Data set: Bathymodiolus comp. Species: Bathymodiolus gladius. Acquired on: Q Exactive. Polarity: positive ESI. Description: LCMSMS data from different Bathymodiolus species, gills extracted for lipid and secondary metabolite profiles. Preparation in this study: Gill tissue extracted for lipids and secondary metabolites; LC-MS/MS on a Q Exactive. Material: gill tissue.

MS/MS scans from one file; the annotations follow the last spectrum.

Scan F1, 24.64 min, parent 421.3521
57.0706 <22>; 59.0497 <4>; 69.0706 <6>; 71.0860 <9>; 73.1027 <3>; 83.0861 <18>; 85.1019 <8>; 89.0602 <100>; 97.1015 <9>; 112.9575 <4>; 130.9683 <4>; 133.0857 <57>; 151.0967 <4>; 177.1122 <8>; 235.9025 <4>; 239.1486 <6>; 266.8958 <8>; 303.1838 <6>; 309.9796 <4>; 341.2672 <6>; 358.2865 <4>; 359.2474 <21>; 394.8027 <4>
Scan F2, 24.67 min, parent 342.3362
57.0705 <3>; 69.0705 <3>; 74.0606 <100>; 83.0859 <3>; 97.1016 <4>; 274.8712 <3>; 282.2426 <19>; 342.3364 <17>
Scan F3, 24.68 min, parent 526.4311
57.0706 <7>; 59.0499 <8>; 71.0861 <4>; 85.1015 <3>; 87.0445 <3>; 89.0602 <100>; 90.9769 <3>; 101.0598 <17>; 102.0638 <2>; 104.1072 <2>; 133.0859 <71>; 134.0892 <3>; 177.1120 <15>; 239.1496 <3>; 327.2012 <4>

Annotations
F1 (421.3521): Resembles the [M+H]+ spectrum of Laureth-5 (CCCCCCCCCCCCOCCOCCOCCOCCOCCO, m/z 407.3367); the precursor differs by +CH2. Ion C23H49O6+, neutral C23H48O6. Treat the relationship as a lead only.
Peaks: 57.0706 = C4H9+ | 59.0497 = C3H7O+ | 69.0706 = C5H9+ | 71.0860 = C5H11+ | 83.0861 = C6H11+ | 85.1019 = C6H13+ | 97.1015 = C7H13+ | 151.0967 = C6H15O4+ | 239.1486 = C10H23O6+ loss of C13H26
F2 (342.3362): Likely formula C21H43NO2 ([M+H]+, ion C21H44NO2+).
Peaks: 74.0606 = C3H8NO+ | 342.3364 = C21H44NO2+ (precursor)
F3 (526.4311): Likely formula C27H56O8 ([M+NH4]+, ion C27H60NO8+). Class: Organooxygen compounds.
Structure candidates for C27H56O8 [M+NH4]+, most likely first: CCCCCCCCCCCCCOCCOCCOCCOCCOCCOCCOCCO, p=0.19 | CCCCCCCCCCCC(C)OCCOCCOCCOCCOCCOCCOCCO (in silico), p=0.10 | none of these, p=0.71
Peaks: 57.0706 = C4H9+ | 59.0499 = C3H7O+ | 71.0861 = C5H11+ | 101.0598 = C5H9O2+ | 327.2012 = C14H31O8+ loss of C13H29N
